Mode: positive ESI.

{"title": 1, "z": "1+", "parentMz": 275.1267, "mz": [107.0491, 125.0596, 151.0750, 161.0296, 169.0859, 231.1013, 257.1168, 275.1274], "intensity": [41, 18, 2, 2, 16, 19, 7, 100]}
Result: Ion formula C16H19O4+; adduct and structure open. Observed at 3.8 min.
Fragment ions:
107.0491: C7H7O+ (loss of C9H12O3)
125.0596: C7H9O2+ (loss of C9H10O2)
151.0750: C9H11O2+ (loss of C7H8O2)
169.0859: C9H13O3+ (loss of C7H6O)
231.1013: C14H15O3+ (loss of C2H4O)
257.1168: C16H17O3+ (loss of H2O)
275.1274: precursor

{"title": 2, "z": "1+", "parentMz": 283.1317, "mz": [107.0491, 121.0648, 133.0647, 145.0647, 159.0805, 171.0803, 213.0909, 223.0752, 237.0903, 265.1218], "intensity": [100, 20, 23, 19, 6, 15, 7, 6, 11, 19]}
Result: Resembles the [M+H-H2O]+ spectrum of Enterodiol (OCC(Cc1cccc(O)c1)C(CO)Cc1cccc(O)c1, m/z 285.1485); the precursor differs by -H2. (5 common, 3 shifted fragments) That gives C18H19O3+. The formula is firmer than the structure. Observed at 3.7 min.
Fragment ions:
107.0491: C7H7O+ (loss of C11H12O2)
121.0648: C8H9O+ (loss of C10H10O2)
133.0647: C9H9O+ (loss of C9H10O2)
145.0647: C10H9O+ (loss of C8H10O2)
159.0805: C11H11O+ (loss of C7H8O2)
171.0803: C12H11O+ (loss of C6H8O2)
265.1218: C18H17O2+ (loss of H2O)

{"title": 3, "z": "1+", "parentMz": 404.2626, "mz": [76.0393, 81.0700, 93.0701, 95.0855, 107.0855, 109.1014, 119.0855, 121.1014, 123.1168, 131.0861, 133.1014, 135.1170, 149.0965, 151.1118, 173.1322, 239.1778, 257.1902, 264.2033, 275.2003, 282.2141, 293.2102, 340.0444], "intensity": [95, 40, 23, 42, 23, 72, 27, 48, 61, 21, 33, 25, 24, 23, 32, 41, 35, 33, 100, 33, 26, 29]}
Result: Ion C20H38NO7+, likely [M+H]+ of C20H37NO7; structure open. Observed at 3.8 min.
Fragment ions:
76.0393: C2H6NO2+
81.0700: C6H9+
93.0701: C7H9+
95.0855: C7H11+
107.0855: C8H11+
109.1014: C8H13+
119.0855: C9H11+
121.1014: C9H13+
123.1168: C9H15+
131.0861: C10H11+
133.1014: C10H13+
135.1170: C10H15+
149.0965: C10H13O+
151.1118: C10H15O+
173.1322: C13H17+
257.1902: C18H25O+ (loss of C2H13NO6)
275.2003: C18H27O2+ (loss of C2H11NO5)
293.2102: C18H29O3+ (loss of C2H9NO4)

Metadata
Organism or sample type: Varecia variegata
MS platform: Q Exactive
Extract: 50% methanol
Material: feces
Method: LC-MS/MS, Q Exactive, DDA
Study: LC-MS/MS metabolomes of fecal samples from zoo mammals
